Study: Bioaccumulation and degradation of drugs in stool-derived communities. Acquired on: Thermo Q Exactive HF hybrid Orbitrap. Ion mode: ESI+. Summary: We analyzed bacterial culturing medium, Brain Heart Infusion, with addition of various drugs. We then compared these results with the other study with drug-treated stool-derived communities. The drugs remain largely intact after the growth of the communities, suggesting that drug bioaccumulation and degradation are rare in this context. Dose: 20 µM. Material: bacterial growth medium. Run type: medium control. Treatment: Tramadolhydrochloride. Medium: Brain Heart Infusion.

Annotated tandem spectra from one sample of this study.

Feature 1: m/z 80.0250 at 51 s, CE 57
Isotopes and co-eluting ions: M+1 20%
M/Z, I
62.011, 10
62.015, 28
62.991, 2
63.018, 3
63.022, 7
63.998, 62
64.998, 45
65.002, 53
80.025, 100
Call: Not annotated.

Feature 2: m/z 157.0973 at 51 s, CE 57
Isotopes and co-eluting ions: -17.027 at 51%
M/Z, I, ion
63.998, 3, 
70.066, 68, C4H8N+ loss of C3H5NO2
79.022, 11, 
97.077, 4, C5H9N2+ loss of C2H4O2
115.087, 100, C5H11N2O+ loss of C2H2O
139.087, 4, 
157.097, 8, C7H13N2O2+ precursor
Call: Likely formula C7H12N2O2 ([M+H]+, ion C7H13N2O2+).
Candidates for C7H12N2O2 [M+H]+, with the chance of each: 0.33 CC(=O)NC1CCCNC1=O | 0.67 none of these

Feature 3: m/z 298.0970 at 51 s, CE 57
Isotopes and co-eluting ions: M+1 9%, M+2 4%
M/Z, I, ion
61.011, 9, C2H5S+
75.027, 5, C3H7S+
94.041, 2, C4H4N3+
119.036, 9, C5H3N4+
136.062, 100, C5H6N5+ protonated adenine
137.046, 4, C5H5N4O+
163.043, 2, 
298.097, 10, C11H16N5O3S+ precursor
Call: Putatively 5'-methylthioadenosine (C11H15N5O3S, [M+H]+): CSCC1OC(n2cnc3c(N)ncnc32)C(O)C1O. (Nucleosides, nucleotides, and analogues > 5-deoxyribonucleosides)

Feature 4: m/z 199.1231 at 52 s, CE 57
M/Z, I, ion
53.039, 3, 
56.050, 2, 
70.066, 35, C4H8N+
79.055, 14, C6H7+
84.045, 2, 
95.050, 8, 
97.076, 5, C5H9N2+
103.055, 9, C8H7+ loss of C5H8N2
105.045, 3, 
105.070, 100, C8H9+ loss of C5H6N2
121.076, 5, C7H9N2+ loss of C6H6
125.071, 23, 
133.076, 2, 
135.092, 4, C8H11N2+ loss of C5H4
153.102, 11, 
163.087, 7, 
181.097, 9, 
199.124, 18, C13H15N2+ precursor
Call: The ion is C13H15N2+.
Candidates, with the chance of each: 0.34 1-[(3-methylphenyl)methyl]pyridin-1-ium-2-amine, Cc1cccc(C[n+]2ccccc2N)c1 as [M]+ | 0.06 Cc1ccccc1C[n+]1ccccc1N as [M]+ (in silico) | 0.03 1-[(3-methylphenyl)methyl]pyridin-4-imine, Cc1cccc(Cn2ccc(=N)cc2)c1 as [M]+ | 0.57 none of these

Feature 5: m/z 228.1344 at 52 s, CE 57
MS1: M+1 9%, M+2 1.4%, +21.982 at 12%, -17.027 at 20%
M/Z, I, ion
69.070, 10, C5H9+
73.040, 5, C2H5N2O+
84.081, 4, C5H10N+
85.040, 43, C3H5N2O+
86.097, 11, C5H12N+
96.081, 9, C6H10N+
113.035, 11, C4H5N2O2+
113.108, 28, C6H13N2+
141.102, 65, C7H13N2O+ loss of C3H5NO2
169.097, 17, C8H13N2O2+ loss of C2H5NO
211.108, 100, C10H15N2O3+ loss of NH3
228.135, 5, C10H18N3O3+ precursor
Call: Likely formula C10H17N3O3 ([M+H]+, ion C10H18N3O3+). Class: Carboxylic acids and derivatives.
Candidates for C10H17N3O3 [M+H]+, with the chance of each: 0.39 Cordycedipeptide A, CCC(C)C1NC(=O)C(CC(N)=O)NC1=O | 0.20 CC(C)CC1NC(=O)C(CC(N)=O)NC1=O | 0.41 none of these

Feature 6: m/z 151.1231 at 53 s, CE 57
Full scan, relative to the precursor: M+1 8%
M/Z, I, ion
57.071, 8, C4H9+ loss of C5H6N2
71.086, 24, C5H11+ loss of C4H4N2
81.045, 74, C4H5N2+ loss of C5H10
95.061, 21, C5H7N2+ loss of C4H8
108.069, 2, 
123.092, 3, C7H11N2+ loss of C2H4
151.123, 100, C9H15N2+ precursor
Call: The ion is C9H15N2+.

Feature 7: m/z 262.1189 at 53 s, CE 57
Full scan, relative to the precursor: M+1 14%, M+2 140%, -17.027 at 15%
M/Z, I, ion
65.039, 4, C5H5+
91.055, 100, C7H7+
103.055, 5, C8H7+
120.081, 5, C8H10N+
130.065, 22, C9H8N+
147.092, 3, 
157.076, 7, C10H9N2+
158.061, 4, C10H8NO+
175.087, 23, C10H11N2O+ loss of C3H5NO2
198.132, 8, 
203.082, 21, C11H11N2O2+ loss of C2H5NO
245.092, 76, C13H13N2O3+ loss of NH3
262.119, 5, C13H16N3O3+ precursor
Call: Likely formula C13H15N3O3 ([M+H]+, ion C13H16N3O3+).
Candidates for C13H15N3O3 [M+H]+, with the chance of each: 0.21 2-[(2S,5S)-5-benzyl-3,6-dioxopiperazin-2-yl]acetamide, NC(=O)CC1NC(=O)C(Cc2ccccc2)NC1=O (in silico) | 0.79 none of these

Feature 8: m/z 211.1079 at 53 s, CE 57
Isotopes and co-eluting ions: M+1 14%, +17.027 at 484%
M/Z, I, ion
68.050, 2, 
69.070, 16, C5H9+
73.040, 7, C2H5N2O+
84.081, 5, C5H10N+
85.040, 61, C3H5N2O+
86.097, 14, C5H12N+
96.081, 14, C6H10N+
98.048, 2, 
113.035, 15, C4H5N2O2+ loss of C6H10O
113.108, 43, C6H13N2+ loss of C4H2O3
124.076, 3, 
141.102, 100, C7H13N2O+ loss of C3H2O2
169.097, 30, C8H13N2O2+ loss of C2H2O
211.108, 44, C10H15N2O3+ precursor
Call: The ion is C10H15N2O3+. Class: Carboxylic acids and derivatives.

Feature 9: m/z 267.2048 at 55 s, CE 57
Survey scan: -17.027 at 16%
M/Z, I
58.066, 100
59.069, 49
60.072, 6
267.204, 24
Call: Unassigned.

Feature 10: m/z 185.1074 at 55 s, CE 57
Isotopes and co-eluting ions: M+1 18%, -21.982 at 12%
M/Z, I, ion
53.039, 3, 
57.935, 4, 
70.066, 6, C4H8N+
79.055, 13, C6H7+
95.049, 8, 
103.055, 9, C8H7+ loss of C4H6N2
105.045, 3, 
105.070, 100, C8H9+ loss of C4H4N2
116.972, 7, 
117.980, 5, 
132.967, 2, 
185.108, 9, C12H13N2+ precursor
Call: Likely formula C12H13N2 ([M]+, ion C12H13N2+).
Candidates for C12H13N2 [M]+, with the chance of each: 0.43 1-[(3-methylphenyl)methyl]pyrazin-1-ium, Cc1cccc(C[n+]2ccncc2)c1 | 0.14 1-[(4-methylphenyl)methyl]pyrazin-1-ium, Cc1ccc(C[n+]2ccncc2)cc1 | 0.07 1-[(2-methylphenyl)methyl]pyrazin-1-ium, Cc1ccccc1C[n+]1ccncc1 | 0.04 1-(2-phenylethyl)pyrazin-1-ium, c1ccc(CC[n+]2ccncc2)cc1 | 0.32 none of these

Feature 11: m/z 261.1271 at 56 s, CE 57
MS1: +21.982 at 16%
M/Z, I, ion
69.071, 4, C5H9+
70.066, 2, 
73.040, 3, 
84.045, 6, C4H6NO+
85.040, 7, C3H5N2O+
86.097, 3, 
96.081, 3, 
97.065, 4, 
101.071, 6, C4H9N2O+
113.108, 6, C6H13N2+
141.102, 11, C7H13N2O+
152.107, 3, 
169.134, 12, C9H17N2O+ loss of C2H4O2S
197.129, 100, C10H17N2O2+ loss of CH4OS
261.126, 18, C11H21N2O3S+ precursor
Call: Likely formula C11H20N2O3S ([M+H]+, ion C11H21N2O3S+). Class: Carboxylic acids and derivatives.

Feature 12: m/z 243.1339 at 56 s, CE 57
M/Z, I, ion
53.039, 6, C4H5+
56.050, 9, C3H6N+
69.070, 11, C5H9+
70.066, 10, C4H8N+
84.045, 76, C4H6NO+
85.048, 20, 
86.097, 82, C5H12N+
87.100, 26, 
91.055, 17, C7H7+
93.070, 13, C7H9+
95.050, 21, C6H7O+
98.060, 11, C5H8NO+
103.055, 22, C8H7+
105.045, 8, C6H5N2+
105.070, 22, C8H9+
121.065, 100, C8H9O+
123.092, 23, C7H11N2+
129.066, 13, C5H9N2O2+
197.129, 50, C10H17N2O2+ loss of CH2O2
198.132, 34, 
225.123, 37, C11H17N2O3+ loss of H2O
226.127, 80, 
Call: Likely formula C11H18N2O4 ([M+H]+, ion C11H19N2O4+). Class: Carboxylic acids and derivatives.
Candidates for C11H18N2O4 [M+H]+, with the chance of each: 0.48 CC(C)CC1NC(=O)C(CCC(=O)O)NC1=O | 0.04 3-(5-butan-2-yl-3,6-dioxopiperazin-2-yl)propanoic acid, CCC(C)C1NC(=O)C(CCC(=O)O)NC1=O | 0.48 none of these

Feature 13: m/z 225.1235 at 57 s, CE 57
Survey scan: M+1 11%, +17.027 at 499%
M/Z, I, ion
56.050, 10, C3H6N+
69.070, 6, C5H9+
84.045, 89, C4H6NO+
86.097, 100, C5H12N+
129.066, 12, C5H9N2O2+ loss of C6H8O
141.066, 5, C6H9N2O2+ loss of C5H8O
169.134, 3, 
197.129, 59, C10H17N2O2+ loss of CO
225.123, 26, C11H17N2O3+ precursor
Call: The ion is C11H17N2O3+. Class: Carboxylic acids and derivatives.

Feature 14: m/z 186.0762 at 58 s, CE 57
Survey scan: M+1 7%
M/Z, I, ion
56.050, 6, C3H6N+
61.029, 6, C2H5O2+
70.066, 5, C4H8N+
71.069, 3, 
84.045, 100, C4H6NO+
105.070, 4, 
106.074, 6, 
126.055, 81, C6H8NO2+ loss of C2H4O2
186.076, 18, C8H12NO4+ precursor
Call: The ion is C8H12NO4+.

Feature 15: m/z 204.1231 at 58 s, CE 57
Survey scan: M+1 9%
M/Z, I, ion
56.050, 10, C3H6N+
74.061, 4, C3H8NO+
84.045, 37, C4H6NO+
88.040, 9, C3H6NO2+
98.060, 2, 
98.097, 14, C6H12N+
102.055, 11, C4H8NO2+
116.071, 3, 
126.055, 34, C6H8NO2+ loss of C3H10O2
144.066, 2, 
158.118, 100, C8H16NO2+ loss of CH2O2
186.076, 10, 
204.123, 6, C9H18NO4+ precursor
Call: The ion is C9H18NO4+. Class: Carboxylic acids and derivatives.

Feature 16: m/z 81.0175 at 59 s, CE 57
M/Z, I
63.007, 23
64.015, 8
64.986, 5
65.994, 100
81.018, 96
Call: Not annotated.

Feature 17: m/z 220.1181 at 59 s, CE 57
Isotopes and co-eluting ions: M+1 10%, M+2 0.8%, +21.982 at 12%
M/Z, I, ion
55.055, 2, 
56.014, 4, 
57.070, 7, C4H9+
59.050, 6, C3H7O+
67.055, 12, C5H7+
69.070, 4, C5H9+
70.029, 13, C3H4NO+
72.045, 11, C3H6NO+
73.029, 3, C3H5O2+
74.024, 2, C2H4NO2+
85.065, 11, C5H9O+
90.055, 100, C3H8NO2+
95.050, 8, C6H7O+
96.081, 2, C6H10N+
98.024, 12, C4H4NO2+
103.076, 5, C5H11O2+ (piece *C(O)C(C)(C)CO)
116.034, 15, C4H6NO3+ (piece *C(=O)NCCC(=O)O)
124.076, 17, C7H10NO+ loss of C2H8O4
142.086, 7, C7H12NO2+ loss of C2H6O3
184.097, 21, C9H14NO3+ loss of 2 H2O
202.108, 38, C9H16NO4+ loss of H2O
220.118, 77, C9H18NO5+ precursor
Call: [M+H]+ of pantothenic acid (C9H17NO5); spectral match. CC(C)(CO)C(O)C(=O)NCCC(=O)O. Compound class: Organic oxygen compounds > Organooxygen compounds.

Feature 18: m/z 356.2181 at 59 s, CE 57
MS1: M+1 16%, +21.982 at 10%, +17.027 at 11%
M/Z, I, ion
56.050, 5, C3H6N+
69.071, 7, C5H9+
70.066, 3, 
84.045, 34, C4H6NO+
86.097, 100, C5H12N+
129.066, 6, C5H9N2O2+
132.102, 69, C6H14NO2+
197.129, 27, C10H17N2O2+
225.124, 7, C11H17N2O3+
257.022, 2, 
Call: The ion is C17H30N3O5+.

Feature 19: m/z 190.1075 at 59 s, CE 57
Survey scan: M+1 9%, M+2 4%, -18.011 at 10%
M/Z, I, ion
55.055, 11, C4H7+
56.050, 9, C3H6N+
67.055, 3, 
82.066, 2, 
84.081, 51, C5H10N+
130.086, 2, 
144.102, 100, C7H14NO2+ loss of CH2O2
190.109, 5, C8H16NO4+ precursor
Call: The ion is C8H16NO4+. Class: Carboxylic acids and derivatives.

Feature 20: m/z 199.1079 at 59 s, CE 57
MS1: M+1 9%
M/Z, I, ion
53.039, 3, C4H5+
55.018, 3, 
61.029, 7, C2H5O2+
66.034, 9, C4H4N+
80.050, 16, C5H6N+
94.065, 3, 
96.045, 3, 
107.061, 5, C6H7N2+ loss of C3H8O3
108.069, 14, C6H8N2+•
109.076, 17, C6H9N2+ loss of C3H6O3
111.056, 4, C5H7N2O+ loss of C4H8O2
120.068, 4, 
121.076, 59, C7H9N2+ loss of C2H6O3
125.071, 19, C6H9N2O+ loss of C3H6O2
133.076, 21, C8H9N2+ loss of CH6O3
135.092, 41, C8H11N2+ loss of CH2O2 + H2O
137.071, 9, C7H9N2O+ loss of C2H6O2
145.076, 9, C9H9N2+ loss of 3 H2O
151.087, 5, C8H11N2O+ loss of CH4O2
163.087, 78, C9H11N2O+ loss of 2 H2O
181.097, 56, C9H13N2O2+ loss of H2O
199.108, 100, C9H15N2O3+ precursor
Call: Likely formula C9H14N2O3 ([M+H]+, ion C9H15N2O3+). Class: Diazines.
Candidates for C9H14N2O3 [M+H]+, with the chance of each: 0.16 4-(6-methylpyrazin-2-yl)butane-1,2,3-triol, Cc1cncc(CC(O)C(O)CO)n1 | 0.13 2-Methyl-3-(2',3',4'-trihydroxybutyl)pyrazine, Cc1nccnc1CC(O)C(O)CO | 0.71 none of these

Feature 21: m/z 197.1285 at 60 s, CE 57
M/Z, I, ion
55.055, 10, C4H7+
56.050, 9, C3H6N+
67.055, 3, 
69.070, 16, C5H9+
70.066, 8, C4H8N+
72.081, 20, C4H10N+
82.066, 12, C5H8N+
84.045, 100, C4H6NO+
85.040, 22, C3H5N2O+
86.097, 64, C5H12N+
96.045, 3, 
98.061, 3, 
99.092, 30, C5H11N2+ loss of C5H6O2
123.092, 17, C7H11N2+ loss of C3H6O2
127.087, 60, C6H11N2O+ loss of C4H6O
129.066, 21, C5H9N2O2+ loss of C5H8
141.066, 3, 
152.107, 4, C9H14NO+ loss of CH3NO
155.082, 13, C7H11N2O2+ loss of C3H6
169.134, 6, C9H17N2O+ loss of CO
179.082, 3, 
197.128, 42, C10H17N2O2+ precursor
Call: The ion is C10H17N2O2+.

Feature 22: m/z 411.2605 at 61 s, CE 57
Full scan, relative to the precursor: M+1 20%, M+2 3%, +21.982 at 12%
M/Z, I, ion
56.050, 31, C3H6N+
70.066, 100, C4H8N+
98.097, 10, C6H12N+
112.112, 8, C7H14N+
113.071, 4, C5H9N2O+
141.139, 5, C8H17N2+
153.102, 31, C8H13N2O+
169.134, 13, C9H17N2O+
181.097, 3, 
197.129, 19, C10H17N2O2+
215.139, 74, C10H19N2O3+
294.180, 4, 
298.176, 27, C14H24N3O4+
365.255, 5, C19H33N4O3+ loss of CH2O2
411.260, 18, C20H35N4O5+ precursor
Call: Likely formula C20H34N4O5 ([M+H]+, ion C20H35N4O5+). Class: Polypeptides.

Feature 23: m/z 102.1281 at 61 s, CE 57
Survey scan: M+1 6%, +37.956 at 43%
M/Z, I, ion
56.050, 7, 
58.066, 9, C3H8N+ loss of C3H8
60.081, 41, C3H10N+ loss of C3H6
72.081, 2, C4H10N+ loss of C2H6
74.097, 8, C4H12N+ loss of C2H4
102.128, 100, C6H16N+ precursor
Call: The ion is C6H16N+. Class: Organonitrogen compounds.

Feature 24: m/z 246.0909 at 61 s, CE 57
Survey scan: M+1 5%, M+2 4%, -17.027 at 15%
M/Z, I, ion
56.050, 20, C3H6N+
58.029, 5, C2H4NO+
58.066, 17, C3H8N+
61.011, 39, C2H5S+
70.029, 5, C3H4NO+
70.066, 5, C4H8N+
84.045, 6, C4H6NO+
84.081, 4, C5H10N+
98.024, 8, C4H4NO2+
98.048, 5, 
111.056, 33, C5H7N2O+
125.035, 11, C5H5N2O2+
136.040, 4, C7H6NO2+
139.050, 21, C6H7N2O2+
143.126, 5, 
159.059, 25, C6H11N2OS+ loss of C3H5NO2
181.061, 71, C8H9N2O3+ loss of CH7NS
184.043, 11, C8H10NO2S+ loss of CH6N2O
187.054, 8, C7H11N2O2S+ loss of C2H5NO
198.088, 6, C8H12N3O3+ loss of CH4S
229.064, 100, C9H13N2O3S+ loss of NH3
246.091, 7, C9H16N3O3S+ precursor
Call: Likely formula C9H15N3O3S ([M+H]+, ion C9H16N3O3S+).
Candidates for C9H15N3O3S [M+H]+, with the chance of each: 0.17 CSCCC1NC(=O)C(CC(N)=O)NC1=O (in silico) | 0.83 none of these

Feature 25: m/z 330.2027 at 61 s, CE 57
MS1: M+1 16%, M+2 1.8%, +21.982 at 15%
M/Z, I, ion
58.029, 4, C2H4NO+
60.045, 8, C2H6NO+
69.070, 12, C5H9+
70.029, 7, C3H4NO+
70.066, 5, C4H8N+
72.045, 14, C3H6NO+
72.081, 17, C4H10N+
86.097, 29, C5H12N+
100.112, 9, C6H14N+
118.086, 8, C5H12NO2+
128.107, 100, C7H14NO+
139.123, 7, C8H15N2+
157.134, 5, C8H17N2O+
167.118, 8, C9H15N2O+
171.113, 4, C8H15N2O2+
175.108, 8, C7H15N2O3+
185.128, 10, C9H17N2O2+
195.113, 31, C10H15N2O2+
213.123, 35, C10H17N2O3+
217.118, 22, C9H17N2O4+
284.197, 8, C14H26N3O3+ loss of CH2O2
330.203, 20, C15H28N3O5+ precursor
Call: Likely formula C15H27N3O5 ([M+H]+, ion C15H28N3O5+). Class: Carboxylic acids and derivatives.
